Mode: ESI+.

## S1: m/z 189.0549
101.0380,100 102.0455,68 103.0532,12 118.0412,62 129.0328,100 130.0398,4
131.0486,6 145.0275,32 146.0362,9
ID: Composition C11H9O3+; not identified further. tR 5.0 min.
Fragment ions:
145.0275 = C9H5O2+
131.0486 = C9H7O+
129.0328 = C9H5O+
118.0412 = C8H6O+•
103.0532 = C8H7+
102.0455 = C8H6+•
101.0380 = C8H5+

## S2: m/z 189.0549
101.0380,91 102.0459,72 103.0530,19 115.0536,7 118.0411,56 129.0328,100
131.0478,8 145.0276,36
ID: Composition C11H9O3+; not identified further. tR 4.9 min.
Fragment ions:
145.0276 = C9H5O2+
131.0478 = C9H7O+
129.0328 = C9H5O+
118.0411 = C8H6O+•
115.0536 = C9H7+
103.0530 = C8H7+
102.0459 = C8H6+•
101.0380 = C8H5+

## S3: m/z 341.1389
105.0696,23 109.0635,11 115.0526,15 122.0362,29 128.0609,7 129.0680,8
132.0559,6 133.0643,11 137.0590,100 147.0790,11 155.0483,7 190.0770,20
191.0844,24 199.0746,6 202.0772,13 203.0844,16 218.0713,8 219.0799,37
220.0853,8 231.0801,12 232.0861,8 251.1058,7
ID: Composition C20H21O5+; not identified further. tR 4.8 min.
Fragment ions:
251.1058 = C17H15O2+
231.0801 = C17H11O+
219.0799 = C16H11O+
203.0844 = C16H11+
202.0772 = C16H10+•
199.0746 = C13H11O2+
191.0844 = C15H11+
190.0770 = C15H10+•
155.0483 = C11H7O+
147.0790 = C10H11O+
137.0590 = C8H9O2+
133.0643 = C9H9O+
122.0362 = C7H6O2+•
109.0635 = C7H9O+
105.0696 = C8H9+

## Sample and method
Species: Oldenlandia diffusa
Instrument: 6545 Q-TOF LC/MS
Preparation in this study: 50% ethanol extract; LC-Q-TOF (Agilent 6545), positive ion mode, data-dependent acquisition.
Run details: material: herbal medicine (traditional Chinese medicine) extract; extract: 50% ethanol
Project: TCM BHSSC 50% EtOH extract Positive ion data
Keywords: TCM, 50% EtOH extract
Repository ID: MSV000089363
